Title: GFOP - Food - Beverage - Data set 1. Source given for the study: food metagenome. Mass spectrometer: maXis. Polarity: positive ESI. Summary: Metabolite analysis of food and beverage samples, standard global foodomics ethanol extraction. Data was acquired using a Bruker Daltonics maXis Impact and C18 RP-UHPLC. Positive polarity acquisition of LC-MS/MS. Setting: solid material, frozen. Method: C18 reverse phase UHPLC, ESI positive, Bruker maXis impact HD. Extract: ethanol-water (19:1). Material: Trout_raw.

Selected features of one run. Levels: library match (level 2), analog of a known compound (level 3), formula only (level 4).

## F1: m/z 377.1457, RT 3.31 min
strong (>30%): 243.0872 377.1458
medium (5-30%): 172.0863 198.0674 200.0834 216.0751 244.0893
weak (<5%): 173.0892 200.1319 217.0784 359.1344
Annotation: [M+H]+, C17H20N4O6, Cc1cc2nc3c(=O)[nH]c(=O)nc-3n(CC(O)C(O)C(O)CO)c2cc1C, Riboflavin [level 2].
Fragment ions: 172.0863 = C10H10N3+; 198.0674 = C11H8N3O+ loss of C6H13NO5; 377.1458 = C17H21N4O6+ (precursor)

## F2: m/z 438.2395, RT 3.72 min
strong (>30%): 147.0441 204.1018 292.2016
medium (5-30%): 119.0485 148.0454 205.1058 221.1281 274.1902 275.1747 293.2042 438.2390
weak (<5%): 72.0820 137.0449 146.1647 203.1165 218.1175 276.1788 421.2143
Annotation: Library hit: Dicoumaroyl Spermidine; C25H31N3O4; [M+H]+; O=C(C=Cc1ccc(O)cc1)NCCCCNCCCNC(=O)C=Cc1ccc(O)cc1. (Benzene and substituted derivatives).
Fragment ions: 72.0820 = C4H10N+; 119.0485 = C8H7O+ from *C=Cc1ccc(O)cc1; 146.1647 = C7H20N3+; 147.0441 = C9H7O2+ coumaroyl acylium; 204.1018 = C12H14NO2+ from *CCCNC(=O)C=Cc1ccc(O)cc1; 221.1281 = C12H17N2O2+ from *NCCCNC(=O)C=Cc1ccc(O)cc1; 274.1902 = C16H24N3O+ loss of C9H8O3; 275.1747 = C16H23N2O2+ loss of C9H9NO2; 292.2016 = C16H26N3O2+ loss of C9H6O2; 438.2390 = C25H32N3O4+ (precursor)

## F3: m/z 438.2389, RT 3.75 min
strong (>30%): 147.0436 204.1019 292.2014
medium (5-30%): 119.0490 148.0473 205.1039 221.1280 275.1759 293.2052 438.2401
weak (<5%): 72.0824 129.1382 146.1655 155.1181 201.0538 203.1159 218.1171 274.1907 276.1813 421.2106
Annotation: Level 2: Dicoumaroyl Spermidine | C25H31N3O4 | [M+H]+ | O=C(C=Cc1ccc(O)cc1)NCCCCNCCCNC(=O)C=Cc1ccc(O)cc1.
Fragment ions: 119.0490 = C8H7O+ from *C=Cc1ccc(O)cc1; 129.1382 = C7H17N2+; 146.1655 = C7H20N3+; 147.0436 = C9H7O2+ coumaroyl acylium; 204.1019 = C12H14NO2+ from *CCCNC(=O)C=Cc1ccc(O)cc1; 221.1280 = C12H17N2O2+ from *NCCCNC(=O)C=Cc1ccc(O)cc1; 274.1907 = C16H24N3O+ loss of C9H8O3; 275.1759 = C16H23N2O2+ loss of C9H9NO2; 292.2014 = C16H26N3O2+ loss of C9H6O2; 421.2106 = C25H29N2O4+ loss of NH3; 438.2401 = C25H32N3O4+ (precursor)

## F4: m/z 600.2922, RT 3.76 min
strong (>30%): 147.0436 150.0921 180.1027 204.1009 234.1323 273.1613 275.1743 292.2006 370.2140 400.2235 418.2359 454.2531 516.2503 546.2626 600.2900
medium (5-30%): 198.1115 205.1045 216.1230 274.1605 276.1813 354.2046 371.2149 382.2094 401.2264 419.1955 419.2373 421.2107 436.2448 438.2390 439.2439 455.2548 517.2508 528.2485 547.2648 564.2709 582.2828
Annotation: Ion C31H42N3O9+, likely [M+H]+ of C31H41N3O9; structure open. Estimated probability 0.93.
Structure candidates for C31H41N3O9 [M+H]+, most likely first: O=C(C=Cc1ccc(O)cc1)NCCCN(CCCCNCC(=O)C(O)C(O)C(O)CO)C(=O)C=Cc1ccc(O)cc1 (in silico), p=14%; something else, p=86%
Fragment ions: 147.0436 = C9H7O2+; 150.0921 = C9H12NO+; 180.1027 = C10H14NO2+; 198.1115 = C10H16NO3+; 204.1009 = C12H14NO2+; 216.1230 = C10H18NO4+; 234.1323 = C10H20NO5+; 273.1613 = C16H21N2O2+; 274.1605 = C20H20N+; 275.1743 = C16H23N2O2+; 276.1813 = C13H26NO5+; 292.2006 = C16H26N3O2+; 370.2140 = C21H28N3O3+; 382.2094 = C16H32NO9+; 400.2235 = C22H30N3O4+; 419.1955 = C25H27N2O4+ loss of C6H15NO5; 421.2107 = C25H29N2O4+ loss of C6H13NO5; 436.2448 = C22H34N3O6+ loss of C9H8O3; 438.2390 = C25H32N3O4+ loss of C6H10O5; 454.2531 = C22H36N3O7+ loss of C9H6O2; 455.2548 = C26H35N2O5+ loss of C5H7NO4; 516.2503 = C30H34N3O5+ loss of CH8O4; 528.2485 = C31H34N3O5+ loss of H8O4; 546.2626 = C31H36N3O6+ loss of 3 H2O; 564.2709 = C31H38N3O7+ loss of 2 H2O; 582.2828 = C31H40N3O8+ loss of H2O; 600.2900 = C31H42N3O9+ (precursor)

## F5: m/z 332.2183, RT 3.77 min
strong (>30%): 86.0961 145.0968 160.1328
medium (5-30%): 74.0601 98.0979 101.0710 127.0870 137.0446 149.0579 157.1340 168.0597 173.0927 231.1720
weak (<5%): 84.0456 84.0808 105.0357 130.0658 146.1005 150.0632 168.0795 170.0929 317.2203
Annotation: Ion C15H30N3O5+, likely [M+H]+ of C15H29N3O5; structure open. Class: Polypeptides. Estimated probability 0.98.
Structure candidates for C15H29N3O5 [M+H]+, most likely first: CCOC(=O)C(CC(C)C)NC(=O)C(C)NC(=O)C(N)C(C)O (in silico), p=13%; something else, p=87%
Fragment ions: 74.0601 = C3H8NO+; 84.0808 = C5H10N+; 86.0961 = C5H12N+; 101.0710 = C4H9N2O+; 127.0870 = C6H11N2O+; 130.0658 = C9H8N+; 137.0446 = C4H9O5+ loss of C11H21N3; 145.0968 = C6H13N2O2+ loss of C9H17NO3; 149.0579 = C7H7N3O+•; 157.1340 = C8H17N2O+ loss of C7H13NO4; 160.1328 = C8H18NO2+ loss of C7H12N2O3; 173.0927 = C7H13N2O3+ loss of C8H17NO2; 231.1720 = C11H23N2O3+ loss of C4H7NO2

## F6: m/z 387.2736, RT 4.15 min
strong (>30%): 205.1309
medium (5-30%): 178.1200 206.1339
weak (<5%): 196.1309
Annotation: Composition C20H36N4NaO2+; not identified further. Estimated probability 0.98.
Fragment ions: 178.1200 = C9H17NNaO+; 205.1309 = C10H18N2NaO+ loss of C10H18N2O

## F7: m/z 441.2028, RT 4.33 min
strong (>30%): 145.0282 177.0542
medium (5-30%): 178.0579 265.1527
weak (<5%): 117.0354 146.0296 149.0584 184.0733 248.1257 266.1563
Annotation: C24H28N2O6, seen as [M+H]+. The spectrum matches Diferuloyl putrescine, COc1cc(C=CC(=O)NCCCCNC(=O)C=Cc2ccc(O)c(OC)c2)ccc1O (MSI level 2).
Fragment ions: 145.0282 = C9H5O2+; 177.0542 = C10H9O3+ feruloyl acylium

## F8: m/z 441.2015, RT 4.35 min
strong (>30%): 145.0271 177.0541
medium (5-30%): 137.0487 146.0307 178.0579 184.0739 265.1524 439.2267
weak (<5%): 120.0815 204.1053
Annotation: C24H28N2O6, seen as [M+H]+; assigned to Diferuloyl putrescine, COc1cc(C=CC(=O)NCCCCNC(=O)C=Cc2ccc(O)c(OC)c2)ccc1O. Class: Cinnamic acids and derivatives. Estimated probability 0.91.
Structure candidates for C24H28N2O6 [M+H]+, most likely first: Diferuloyl putrescine, COc1cc(C=CC(=O)NCCCCNC(=O)C=Cc2ccc(O)c(OC)c2)ccc1O, p=91%; something else, p=9%
Fragment ions: 120.0815 = C8H10N+; 177.0541 = C10H9O3+ feruloyl acylium

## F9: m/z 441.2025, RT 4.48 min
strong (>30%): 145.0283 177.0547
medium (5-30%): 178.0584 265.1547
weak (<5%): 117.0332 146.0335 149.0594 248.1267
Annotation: [M+H]+ of C24H28N2O6. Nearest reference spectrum Diferuloyl putrescine, COc1cc(C=CC(=O)NCCCCNC(=O)C=Cc2ccc(O)c(OC)c2)ccc1O; the fit is partial, so an isomer is as likely. Class: Benzenoids > Phenols.
Fragment ions: 117.0332 = C8H5O+; 145.0283 = C9H5O2+; 149.0594 = C9H9O2+; 177.0547 = C10H9O3+; 248.1267 = C14H18NO3+ loss of C10H11NO3; 265.1547 = C14H21N2O3+ loss of C10H8O3

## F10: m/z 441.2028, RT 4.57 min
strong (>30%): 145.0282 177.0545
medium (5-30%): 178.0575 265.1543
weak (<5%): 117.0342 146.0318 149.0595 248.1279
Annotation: [M+H]+ of C24H28N2O6. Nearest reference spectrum Diferuloyl putrescine, COc1cc(C=CC(=O)NCCCCNC(=O)C=Cc2ccc(O)c(OC)c2)ccc1O; the fit is partial, so an isomer is as likely.
Fragment ions: 117.0342 = C8H5O+; 145.0282 = C9H5O2+; 149.0595 = C9H9O2+; 177.0545 = C10H9O3+; 248.1279 = C14H18NO3+ loss of C10H11NO3; 265.1543 = C14H21N2O3+ loss of C10H8O3

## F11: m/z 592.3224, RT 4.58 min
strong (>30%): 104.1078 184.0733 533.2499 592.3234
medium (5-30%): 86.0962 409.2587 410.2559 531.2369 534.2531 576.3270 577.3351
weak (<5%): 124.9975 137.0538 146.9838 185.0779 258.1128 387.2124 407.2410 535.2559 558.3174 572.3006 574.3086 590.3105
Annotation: Composition C26H52NNaO10P+; not identified further. Class: Glycerophospholipids. This ion alone may not settle the call. Estimated probability 0.93.
Fragment ions: 86.0962 = C5H12N+; 104.1078 = C5H14NO+; 533.2499 = C23H43NaO10P+ loss of C3H9N; 574.3086 = C26H50NNaO9P+ loss of H2O; 592.3234 = C26H52NNaO10P+ (precursor)

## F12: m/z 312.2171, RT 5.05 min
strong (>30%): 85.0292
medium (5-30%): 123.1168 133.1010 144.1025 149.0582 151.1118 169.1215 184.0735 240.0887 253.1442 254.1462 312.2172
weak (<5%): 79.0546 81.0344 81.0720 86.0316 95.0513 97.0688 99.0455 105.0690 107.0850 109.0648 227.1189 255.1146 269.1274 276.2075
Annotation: acylcarnitine; CAR 10:2; C17H29NO4; [M+H]+.
Fragment ions: 81.0344 = C5H5O+; 85.0292 = C4H5O2+; 123.1168 = C9H15+ loss of C8H15NO4; 133.1010 = C10H13+ loss of C7H17NO4; 144.1025 = C7H14NO2+ loss of C10H16O2; 151.1118 = C10H15O+ loss of C7H15NO3; 169.1215 = C10H17O2+ loss of C7H13NO2; 253.1442 = C14H21O4+ loss of C3H9N; 312.2172 = C17H30NO4+ (precursor)

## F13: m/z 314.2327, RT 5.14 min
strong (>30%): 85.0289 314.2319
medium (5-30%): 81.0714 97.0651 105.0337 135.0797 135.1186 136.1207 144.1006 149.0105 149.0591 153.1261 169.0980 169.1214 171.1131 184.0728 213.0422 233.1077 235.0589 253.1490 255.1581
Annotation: Fragments are those of a acylcarnitine. Mass fits CAR 10:1, C17H31NO4, as [M+H]+. Double-bond position and branching are not determined.
Fragment ions: 85.0289 = C4H5O2+; 97.0651 = C6H9O+; 105.0337 = C7H5O+; 135.0797 = C9H11O+ loss of C8H21NO3; 149.0591 = C9H9O2+ loss of C8H23NO2; 169.1214 = C10H17O2+ loss of C7H15NO2; 255.1581 = C14H23O4+ loss of C3H9N; 314.2319 = C17H32NO4+ (precursor)

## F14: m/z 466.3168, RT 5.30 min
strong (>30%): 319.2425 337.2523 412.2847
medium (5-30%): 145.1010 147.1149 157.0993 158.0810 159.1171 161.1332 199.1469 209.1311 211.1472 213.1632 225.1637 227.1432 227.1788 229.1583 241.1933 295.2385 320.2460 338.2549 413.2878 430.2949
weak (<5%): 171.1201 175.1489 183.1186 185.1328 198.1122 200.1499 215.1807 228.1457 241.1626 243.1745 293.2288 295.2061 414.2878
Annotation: Level 3: C26H43NO6 | [M+H]+ | glycocholic acid or isomer | CC(CCC(=O)NCC(=O)O)C1CCC2C3C(O)CC4CC(O)CCC4(C)C3CC(O)C12C Alternative with the same formula: glycohyocholic acid (CC(CCC(=O)NCC(=O)O)C1CCC2C3C(O)C(O)C4CC(O)CCC4(C)C3CCC12C).
Fragment ions: 145.1010 = C11H13+; 158.0810 = C7H12NO3+; 159.1171 = C12H15+; 161.1332 = C12H17+; 185.1328 = C14H17+; 211.1472 = C16H19+; 213.1632 = C16H21+; 225.1637 = C17H21+; 227.1432 = C16H19O+; 227.1788 = C17H23+; 229.1583 = C16H21O+; 243.1745 = C17H23O+; 319.2425 = C24H31+ loss of C2H13NO6; 337.2523 = C24H33O+ loss of C2H11NO5; 412.2847 = C26H38NO3+ loss of 3 H2O

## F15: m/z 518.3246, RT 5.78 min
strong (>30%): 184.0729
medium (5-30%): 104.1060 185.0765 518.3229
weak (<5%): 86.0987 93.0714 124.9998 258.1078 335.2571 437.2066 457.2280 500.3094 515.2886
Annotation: Fragments are those of a lysophosphatidylcholine. Mass fits LPC 18:3, C26H48NO7P, as [M+H]+.
Fragment ions: 104.1060 = C5H14NO+; 518.3229 = C26H49NO7P+ (precursor)

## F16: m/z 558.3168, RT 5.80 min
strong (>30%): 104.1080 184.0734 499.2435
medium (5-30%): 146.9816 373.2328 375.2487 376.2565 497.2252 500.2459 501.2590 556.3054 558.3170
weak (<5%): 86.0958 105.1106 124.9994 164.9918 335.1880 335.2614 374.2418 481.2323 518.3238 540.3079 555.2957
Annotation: [M+Na]+ of PC 18:1, C26H50NO8P. Estimated probability 0.93.
Fragment ions: 104.1080 = C5H14NO+; 146.9816 = C2H5NaO4P+; 374.2418 = C17H38NNaO4P+ loss of C9H12O4; 375.2487 = C21H36NaO4+ loss of C5H14NO4P; 376.2565 = C17H40NNaO4P+ loss of C9H10O4; 499.2435 = C23H41NaO8P+ loss of C3H9N; 501.2590 = C23H43NaO8P+ loss of C3H7N; 540.3079 = C26H48NNaO7P+ loss of H2O; 558.3170 = C26H50NNaO8P+ (precursor)

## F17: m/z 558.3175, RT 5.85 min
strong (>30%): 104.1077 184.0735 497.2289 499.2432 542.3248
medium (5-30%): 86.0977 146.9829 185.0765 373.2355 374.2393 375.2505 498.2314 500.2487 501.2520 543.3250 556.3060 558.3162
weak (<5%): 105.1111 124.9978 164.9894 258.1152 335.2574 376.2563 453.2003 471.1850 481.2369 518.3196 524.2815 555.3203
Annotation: Composition C26H50NNaO8P+; not identified further. Estimated probability 0.94.
Fragment ions: 104.1077 = C5H14NO+; 146.9829 = C2H5NaO4P+; 375.2505 = C21H36NaO4+ loss of C5H14NO4P; 499.2432 = C23H41NaO8P+ loss of C3H9N; 558.3162 = C26H50NNaO8P+ (precursor)

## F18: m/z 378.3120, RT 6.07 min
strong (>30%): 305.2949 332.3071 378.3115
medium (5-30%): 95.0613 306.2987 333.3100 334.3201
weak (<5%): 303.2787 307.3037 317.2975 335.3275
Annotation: Ion C22H40N3O2+, likely [M+H]+ of C22H39N3O2; structure open. Class: Carboxylic acids and derivatives. Estimated probability 0.97.
Structure candidates for C22H39N3O2 [M+H]+, most likely first: CCCCCCCCCCCCCCCC1NC(C(=O)O)Cc2[nH]cnc21 (in silico), p=19%; something else, p=81%
Fragment ions: 95.0613 = C5H7N2+; 305.2949 = C20H37N2+ loss of C2H3NO2; 332.3071 = C21H38N3+ loss of CH2O2; 334.3201 = C21H40N3+ loss of CO2; 378.3115 = C22H40N3O2+ (precursor)
